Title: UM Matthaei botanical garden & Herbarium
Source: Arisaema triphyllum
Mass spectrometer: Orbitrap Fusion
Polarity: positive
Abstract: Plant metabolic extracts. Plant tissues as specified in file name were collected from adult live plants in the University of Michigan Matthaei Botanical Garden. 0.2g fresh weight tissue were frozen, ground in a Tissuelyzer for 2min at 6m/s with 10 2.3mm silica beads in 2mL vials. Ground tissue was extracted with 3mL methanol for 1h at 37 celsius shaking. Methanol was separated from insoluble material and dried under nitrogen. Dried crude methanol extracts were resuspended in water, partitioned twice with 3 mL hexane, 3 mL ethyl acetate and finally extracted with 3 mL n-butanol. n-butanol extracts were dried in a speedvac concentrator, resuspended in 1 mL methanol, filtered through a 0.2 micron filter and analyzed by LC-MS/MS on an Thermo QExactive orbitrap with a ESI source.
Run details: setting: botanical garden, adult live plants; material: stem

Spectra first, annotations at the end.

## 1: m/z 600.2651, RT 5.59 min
strong [>15%] | 85.0289 [C4H5O2+] 145.0495 [C6H9O4+] 259.1327 [C16H19O3+]
weak [<15%] | 61.0291 69.0342 73.0290 91.0394 97.0286 [C5H5O2+] 99.0441 109.0286 121.0653 [C8H9O+] 123.0443 125.0597 127.0390 [C6H7O3+] 144.0653 149.0960 [C10H13O+] 151.0757 [C9H11O2+] 163.0599 [C6H11O5+] 283.1332 [C18H19O3+] 295.1339 307.1335 325.1436 [C20H21O4+] 349.1429 367.1530 385.1645
## 2: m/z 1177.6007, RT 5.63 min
strong [>15%] | 85.0289 [C4H5O2+] 111.0442 [C6H7O2+] 129.0546 [C6H9O3+] 147.0652 [C6H11O4+] 239.0911 [C12H15O5+] 253.1949 [C19H25+] 271.2053 [C19H27O+] 275.1118 [C12H19O7+] 293.1229 [C12H21O8+] 397.3101 [C27H41O2+] 415.3199 [C27H43O3+] 577.3721
weak [<15%] | 83.0500 [C5H7O+] 109.0651 [C7H9O+] 113.0598 [C6H9O2+] 127.0390 [C6H7O3+] 145.0496 [C6H9O4+] 153.0543 [C8H9O3+] 163.0601 [C6H11O5+] 167.1070 [C10H15O2+] 171.0652 [C8H11O4+] 181.1219 [C11H17O2+] 201.0751 [C9H13O5+] 229.1943 [C17H25+] 255.0866 [C12H15O6+] 257.1012 [C12H17O6+] 433.2582 [C25H37O6+] 723.4360 [C32H67O17+]
## 3: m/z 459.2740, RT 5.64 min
strong [>15%] | 139.0753 [C8H11O2+] 251.1792 [C19H23+] 269.1896 [C19H25O+ loss of C8H14O5] 287.2003 [C19H27O2+ loss of C8H12O4]
weak [<15%] | 121.0653 131.0854 145.1011 149.1325 [C11H17+] 155.0853 157.1016 159.1169 161.1322 173.0964 175.1116 195.1171 209.1328 225.1629 241.1948 [C18H25+] 423.2512 459.2742 [precursor]
## 4: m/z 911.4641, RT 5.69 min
strong [>15%] | 71.0498 [C4H7O+] 85.0289 [C4H5O2+] 125.0961 [C8H13O+] 127.0390 [C6H7O3+] 129.0549 [C6H9O3+] 139.1119 [C9H15O+] 167.1067 [C10H15O2+] 181.1223 [C11H17O2+] 187.0606 [C8H11O5+] 205.0707 [C8H13O6+] 211.1480 [C16H19+] 229.1584 [C16H21O+] 267.1739 [C19H23O+] 393.2766 411.2894 [C27H39O3+] 429.2988 [C27H41O4+] 911.4632 [precursor]
weak [<15%] | 97.0288 [C5H5O2+] 109.0288 [C6H5O2+] 111.0443 [C6H7O2+] 115.0391 [C5H7O3+] 149.0960 [C10H13O+] 169.0496 [C8H9O4+] 237.0757 [C12H13O5+] 245.1906 [C17H25O+] 287.2001 [C19H27O2+] 633.3621 [C35H53O10+] 747.5458
## 5: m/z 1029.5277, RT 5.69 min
strong [>15%] | 83.0495 [C5H7O+] 85.0289 [C4H5O2+] 111.0441 [C6H7O2+] 125.0962 [C8H13O+] 129.0548 [C6H9O3+] 147.0652 [C6H11O4+] 287.2002 [C19H27O2+] 393.2794 [C27H37O2+] 411.2900 [C27H39O3+] 719.3987 [C39H59O12+] 865.4628 [C38H73O21+ loss of C13H8] 1011.5150 [C51H79O20+ loss of H2O] 1029.5273 [precursor]
weak [<15%] | 107.0860 [C8H11+] 108.8652 139.1112 [C9H15O+] 227.1798 [C17H23+] 239.0934 267.1730 269.1901 [C19H25O+] 336.7870 396.0232 403.1823 [C15H31O12+] 429.2987 [C27H41O4+] 560.4785 560.7772 747.5688 1008.4296
## 6: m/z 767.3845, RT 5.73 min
strong [>15%] | 85.0289 [C4H5O2+] 251.1792 [C19H23+] 269.1897 [C19H25O+] 287.2005 [C19H27O2+] 297.2211 [C21H29O+] 449.2538 [C25H37O7+]
weak [<15%] | 71.0498 [C4H7O+] 99.0444 [C5H7O2+] 129.0547 [C6H9O3+] 131.0857 139.0753 [C8H11O2+] 145.1012 [C11H13+] 155.0854 157.1012 [C12H13+] 159.1171 [C12H15+] 163.0754 183.1171 195.1165 209.1320 [C16H17+] 211.1485 [C16H19+] 223.1481 229.1583 [C16H21O+] 241.1950 [C18H25+] 253.1952 [C19H25+] 279.2099 [C21H27+] 389.2469 407.2594 [C27H35O3+] 425.2680 [C27H37O4+]
## 7: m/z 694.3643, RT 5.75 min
strong [>15%] | 85.0288 [C4H5O2+] 93.0704 [C7H9+] 95.0859 [C7H11+] 97.0288 [C5H5O2+] 105.0705 [C8H9+] 109.1014 [C8H13+] 115.0391 [C5H7O3+] 119.0854 [C9H11+] 121.1015 [C9H13+] 127.0391 [C6H7O3+] 133.0497 [C5H9O4+] 133.1010 [C10H13+] 145.0495 [C6H9O4+] 147.1166 [C11H15+] 163.0603 [C6H11O5+] 203.1795 [C15H23+]
weak [<15%] | 69.0342 [C4H5O+] 73.0292 [C3H5O2+] 81.0704 [C6H9+] 87.0444 [C4H7O2+] 107.0857 [C8H11+] 123.1170 [C9H15+] 161.1324 [C12H17+] 175.1479 [C13H19+] 241.0706 [C11H13O6+] 259.0800 295.1021 [C11H19O9+] 325.1151
## 8: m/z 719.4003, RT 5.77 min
strong [>15%] | 71.0498 [C4H7O+] 85.0289 [C4H5O2+] 129.0547 [C6H9O3+] 375.2679 [C27H35O+] 393.2783 [C27H37O2+] 411.2894 [C27H39O3+] 689.3871 [C38H57O11+ loss of CH2O] 719.3995 [precursor]
weak [<15%] | 57.0342 [C3H5O+] 75.0447 [C3H7O2+] 81.0703 [C6H9+] 83.0496 [C5H7O+] 125.0960 [C8H13O+] 145.1009 [C11H13+] 147.0651 [C6H11O4+] 157.1011 [C12H13+] 175.1118 [C12H15O+] 197.1324 [C15H17+] 211.1487 [C16H19+] 249.1637 [C19H21+] 251.1790 [C19H23+] 267.1740 [C19H23O+] 269.1898 [C19H25O+] 277.1950 [C21H25+] 279.2109 [C21H27+] 363.2681 [C26H35O+] 555.3322 [C33H47O7+ loss of C6H12O5] 701.3906 [C39H57O11+ loss of H2O]
## 9: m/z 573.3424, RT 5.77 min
strong [>15%] | 85.0288 [C4H5O2+] 251.1787 [C19H23+] 375.2675 [C27H35O+ loss of C6H14O7] 393.2782 [C27H37O2+ loss of C6H12O6] 411.2896 [C27H39O3+ loss of C6H10O5] 543.3310 [C32H47O7+ loss of CH2O] 555.3321 [C33H47O7+ loss of H2O] 573.3424 [precursor]
weak [<15%] | 69.0706 [C5H9+] 97.0288 [C5H5O2+] 99.0807 [C6H11O+] 107.0860 [C8H11+] 121.1014 [C9H13+] 125.0964 [C8H13O+] 127.0391 [C6H7O3+] 133.1015 [C10H13+] 145.0498 [C6H9O4+] 145.1011 [C11H13+] 157.1012 [C12H13+] 159.1170 [C12H15+] 175.1113 [C12H15O+] 185.1323 [C14H17+] 197.1325 [C15H17+] 211.1484 [C16H19+] 249.1631 [C19H21+] 269.1899 [C19H25O+] 363.2667 381.2797 [C26H37O2+ loss of C7H12O6]
## 10: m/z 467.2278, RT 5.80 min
strong [>15%] | 69.0341 [C4H5O+] 81.0340 [C5H5O+] 85.0289 [C4H5O2+] 87.0083 [C3H3O3+] 97.0288 [C5H5O2+] 99.0447 [C5H7O2+] 105.0183 [C3H5O4+] 109.0286 [C6H5O2+] 109.1015 [C8H13+] 127.0390 [C6H7O3+] 135.1171 [C10H15+] 145.0495 [C6H9O4+] 145.1013 [C11H13+] 147.0289 [C5H7O5+] 159.0287 [C6H7O5+] 159.1164 [C12H15+] 163.1115 [C11H15O+] 191.1793 [C14H23+] 201.1636 [C15H21+] 219.1742 [C15H23O+] 231.0508 [C9H11O7+]
weak [<15%] | 93.0705 [C7H9+] 95.0860 [C7H11+] 123.1170 [C9H15+] 129.0179 [C5H5O4+] 203.1794 [C15H23+] 327.1960 [C21H27O3+ loss of C3H8O6] 467.2222 [precursor]
## 11: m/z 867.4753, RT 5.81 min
strong [>15%] | 85.0289 [C4H5O2+] 129.0546 [C6H9O3+] 213.1632 [C16H21+] 867.4755 [precursor]
weak [<15%] | 71.0498 [C4H7O+] 81.0704 [C6H9+] 107.0858 [C8H11+] 111.0443 [C6H7O2+] 147.0654 [C6H11O4+] 167.1075 [C10H15O2+] 174.0442 177.9032 181.1216 [C11H17O2+] 251.1783 269.1890 [C19H25O+] 289.8957 395.2941 [C27H39O2+] 413.3036 [C27H41O3+] 588.4740 [C37H64O5+•] 642.2729 698.2746
## 12: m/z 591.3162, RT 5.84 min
strong [>15%] | 251.1792 [C19H23+] 269.1898 [C19H25O+] 287.2004 [C19H27O2+] 419.2436 [C24H35O6+ loss of C8H12O4]
weak [<15%] | 73.0290 [C3H5O2+] 95.0860 99.0444 [C5H7O2+] 115.0393 131.0853 139.0753 [C8H11O2+] 145.1013 149.1326 [C11H17+] 155.0854 157.1009 159.1164 169.1015 195.1175 209.1324 [C16H17+] 211.1477 [C16H19+] 225.1632 [C17H21+] 241.1945 [C18H25+] 267.1745 [C19H23O+] 279.2106 [C21H27+] 297.2219 [C21H29O+] 401.2309 423.2521 [C27H35O4+ loss of C5H12O6] 425.2686 [C27H37O4+ loss of C5H10O6] 591.3159 [precursor]
## 13: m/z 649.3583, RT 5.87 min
strong [>15%] | 251.1792 [C19H23+] 269.1898 [C19H25O+] 427.2838 [C27H39O4+]
weak [<15%] | 69.0341 81.0340 85.0289 [C4H5O2+] 97.0287 109.0285 [C6H5O2+] 127.0390 [C6H7O3+] 131.0855 139.0755 145.0497 145.1011 [C11H13+] 147.1164 155.0856 [C12H11+] 157.1011 159.1170 187.0600 [C8H11O5+] 199.1481 205.0709 [C8H13O6+] 209.1322 241.1948 [C18H25+] 253.1947 [C19H25+] 287.2005 [C19H27O2+] 409.2737 [C27H37O3+] 473.2527 491.2632 [C27H39O8+ loss of C8H14O3] 649.3588 [precursor]
## 14: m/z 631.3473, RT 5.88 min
strong [>15%] | 127.0390 [C6H7O3+] 145.1013 [C11H13+] 155.0852 [C12H11+] 179.1064 [C11H15O2+] 187.0600 [C8H11O5+] 241.1949 [C18H25+] 251.1792 [C19H23+] 269.1895 [C19H25O+] 409.2735 [C27H37O3+] 427.2841 [C27H39O4+]
weak [<15%] | 81.0340 [C5H5O+] 85.0288 [C4H5O2+] 109.0288 [C6H5O2+] 113.0600 [C6H9O2+] 121.0647 [C8H9O+] 131.0857 [C10H11+] 147.1171 [C11H15+] 157.1009 [C12H13+] 159.1163 [C12H15+] 165.0911 [C10H13O2+] 171.1169 [C13H15+] 210.1406 211.1464 249.1643 [C19H21+] 267.1748 [C19H23O+] 391.2623 [C27H35O2+] 473.2511 631.3474 [precursor]
## 15: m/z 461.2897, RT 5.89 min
strong [>15%] | 139.0753 [C8H11O2+] 251.1792 [C19H23+] 269.1898 [C19H25O+ loss of C8H16O5] 287.2002 [C19H27O2+ loss of C8H14O4]
weak [<15%] | 93.0702 95.0859 145.1011 149.1323 [C11H17+] 151.0755 155.0854 157.1015 159.1167 161.1328 175.1117 183.1170 209.1323 211.1471 225.1633 241.1949 [C18H25+] 251.2033 337.2149 355.2254 373.2367 407.2575 413.2672 [C26H37O4+ loss of CH4O2] 425.2694 [C27H37O4+ loss of 2 H2O] 443.2778 [C27H39O5+ loss of H2O] 461.2899 [precursor]
## 16: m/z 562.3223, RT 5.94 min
strong [>15%] | 85.0289 [C4H5O2+] 95.0859 [C7H11+] 105.0701 [C8H9+] 109.1014 [C8H13+] 145.0495 [C6H9O4+] 147.1168 [C11H15+] 203.1793 [C15H23+]
weak [<15%] | 69.0707 81.0705 [C6H9+] 91.0393 91.0549 93.0704 [C7H9+] 97.0288 [C5H5O2+] 107.0858 [C8H11+] 109.0285 119.0856 [C9H11+] 121.1014 [C9H13+] 123.1171 [C9H15+] 127.0390 [C6H7O3+] 133.1011 [C10H13+] 135.1168 161.1330 [C12H17+] 163.0600 [C6H11O5+] 175.1477 [C13H19+] 347.7653 440.3820 474.6872 548.5872
## 17: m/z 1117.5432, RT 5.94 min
strong [>15%] | 85.0289 [C4H5O2+] 127.0388 [C6H7O3+] 187.0596 [C8H11O5+] 205.0704 [C8H13O6+] 251.1792 [C19H23+] 253.1948 [C19H25+] 269.1906 [C19H25O+] 311.2004 [C21H27O2+] 413.3037 [C27H41O3+]
weak [<15%] | 97.0289 [C5H5O2+] 103.0392 [C4H7O3+] 109.0286 [C6H5O2+] 129.0547 [C6H9O3+] 145.0492 [C6H9O4+] 169.0495 [C8H9O4+] 237.0739 281.2256 [C21H29+] 297.0964 [C14H17O7+] 315.1071 [C14H19O8+] 329.2106 [C21H29O3+] 395.2928 455.3121 473.3268 [C29H45O5+] 594.5354 617.3667 [C35H53O9+] 635.9940 746.2579 783.1961
## 18: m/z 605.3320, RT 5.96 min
strong [>15%] | 71.0498 [C4H7O+] 85.0289 [C4H5O2+] 99.0441 [C5H7O2+] 139.0749 [C8H11O2+] 251.1782 269.1892 [C19H25O+] 279.2103 [C21H27+] 287.2002 [C19H27O2+] 297.2210 [C21H29O+] 425.2693 [C27H37O4+ loss of C6H12O6]
weak [<15%] | 77.9772 127.0388 [C6H7O3+] 129.0548 [C6H9O3+] 159.1172 [C12H15+] 229.1589 [C16H21O+] 241.1957 [C18H25+] 304.8610 335.6814 481.4176
## 19: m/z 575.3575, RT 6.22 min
strong [>15%] | 69.0706 [C5H9+] 85.0289 [C4H5O2+] 95.0858 [C7H11+] 97.0651 [C6H9O+] 109.1015 [C8H13+] 115.0754 [C6H11O2+] 127.1118 [C8H15O+] 181.1219 [C11H17O2+] 251.1792 [C19H23+] 269.1896 [C19H25O+] 281.2264 [C21H29+] 299.2371 [C21H31O+] 395.2942 [C27H39O2+ loss of C6H12O6] 575.3605 [precursor]
weak [<15%] | 67.0549 [C5H7+] 81.0703 [C6H9+] 107.0861 [C8H11+] 121.1011 [C9H13+] 127.0390 [C6H7O3+] 133.1011 [C10H13+] 135.1167 [C10H15+] 143.0853 [C11H11+] 145.1014 [C11H13+] 213.1636 [C16H21+] 231.1738 [C16H23O+] 377.2833 [C27H37O+ loss of C6H14O7] 413.3049 [C27H41O3+ loss of C6H10O5] 431.2429 [C25H35O6+ loss of C8H16O2]
## 20: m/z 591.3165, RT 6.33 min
strong [>15%] | 251.1791 [C19H23+] 269.1897 [C19H25O+] 287.2003 [C19H27O2+]
weak [<15%] | 73.0290 [C3H5O2+] 93.0703 99.0447 [C5H7O2+] 100.0863 107.0858 137.0588 139.0753 [C8H11O2+] 147.1174 [C11H15+] 149.1320 157.1019 159.1167 [C12H15+] 169.1017 175.1112 [C12H15O+] 223.1485 241.1954 [C18H25+] 279.2112 [C21H27+] 287.1704 297.2194 323.0580 419.2424 [C24H35O6+ loss of C8H12O4] 425.2700 [C27H37O4+ loss of C5H10O6] 591.3140 [precursor]
## 21: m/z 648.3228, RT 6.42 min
strong [>15%] | 85.0289 [C4H5O2+] 97.0287 [C5H5O2+] 105.0185 [C3H5O4+] 127.0391 [C6H7O3+] 145.0496 [C6H9O4+] 147.1165 [C11H15+] 203.1794 [C15H23+] 231.0498 [C9H11O7+]
weak [<15%] | 69.0344 [C4H5O+] 81.0344 [C5H5O+] 81.0703 [C6H9+] 82.9247 87.0083 [C3H3O3+] 95.0858 [C7H11+] 105.0702 [C8H9+] 109.0286 [C6H5O2+] 109.1015 [C8H13+] 119.0858 [C9H11+] 180.1618 213.0379 249.0618 644.3325
## 22: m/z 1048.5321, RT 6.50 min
strong [>15%] | 85.0290 [C4H5O2+] 97.0288 [C5H5O2+] 127.0391 [C6H7O3+] 129.0544 [C6H9O3+] 145.0492 [C6H9O4+] 251.1790 [C19H23+] 269.1893 [C19H25O+] 287.1992 375.2687 [C27H35O+] 393.2784 [C27H37O2+] 411.2888 [C27H39O3+] 429.2996 [C27H41O4+]
weak [<15%] | 111.0442 [C6H7O2+] 115.0393 [C5H7O3+] 133.0494 [C5H9O4+] 147.0650 [C6H11O4+] 163.0596 [C6H11O5+] 207.9466 225.0757 [C11H13O5+] 279.1065 [C11H19O8+] 281.2250 284.8159 309.1167 557.3459 561.3407 591.3564 [C26H55O14+] 738.6577 775.4014

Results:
1 (600.2651): Ion C28H42NO13+, likely [M+NH4]+ of C28H38O13; structure open. Estimated probability 0.99.
2 (1177.6007): The ion is C57H93O25+. Likely class: Steroids and steroid derivatives. Estimated probability 1.00.
3 (459.2740): The ion is C27H39O6+. Likely class: Steroids and steroid derivatives. Estimated probability 1.00.
4 (911.4641): The ion is C46H71O18+. Likely class: Steroids and steroid derivatives. Estimated probability 0.99.
5 (1029.5277): The ion is C51H81O21+. Likely class: Steroids and steroid derivatives.
6 (767.3845): The ion is C39H59O15+. Likely class: Steroids and steroid derivatives.
7 (694.3643): Ion C32H56NO15+, likely [M+NH4]+ of C32H52O15; structure open.
8 (719.4003): The ion is C39H59O12+.
9 (573.3424): The ion is C33H49O8+.
10 (467.2278): The ion is C24H35O9+.
11 (867.4753): The ion is C45H71O16+. Likely class: Steroids and steroid derivatives.
12 (591.3162): The ion is C32H47O10+.
13 (649.3583): Ion C35H53O11+, likely [M+H]+ of C35H52O11; structure open. Likely class: Steroids and steroid derivatives.
14 (631.3473): The ion is C35H51O10+. Likely class: Steroids and steroid derivatives. Estimated probability 0.99.
15 (461.2897): The ion is C27H41O6+. Likely class: Steroids and steroid derivatives. Estimated probability 1.00.
16 (562.3223): Ion C27H48NO11+, likely [M+NH4]+ of C27H44O11; structure open. Estimated probability 0.99.
17 (1117.5432): The ion is C54H85O24+. Likely class: Steroids and steroid derivatives. Estimated probability 0.98.
18 (605.3320): The ion is C33H49O10+. Likely class: Steroids and steroid derivatives.
19 (575.3575): The ion is C33H51O8+.
20 (591.3165): The ion is C32H47O10+.
21 (648.3228): Ion C30H50NO14+, likely [M+NH4]+ of C30H46O14; structure open.
22 (1048.5321): Ion C50H82NO22+, likely [M+NH4]+ of C50H78O22; structure open. Likely class: Steroids and steroid derivatives.
Chance of each structure for C50H78O22 [M+NH4]+: 0.42 C=C(CCC1=C(C)C2C(CC3C4CC=C5CC(O)CC(OC6OCC(O)C(O)C6OC6OC(C)C(O)C(OC7OC(CO)C(O)C(O)C7O)C6O)C5(C)C4CCC32C)O1)COC1OC(CO)C(O)C(O)C1O; 0.04 CC(C(=O)CCC(C)COC1OC(CO)C(O)C(O)C1O)=C1C(=O)CC2C3CC=C4CC(OC5OC(CO)C(OC6OC(CO)C(O)C6O)C(O)C5OC5OC(C)C(O)C(O)C5O)CCC4(C)C3CCC12C; 0.54 other
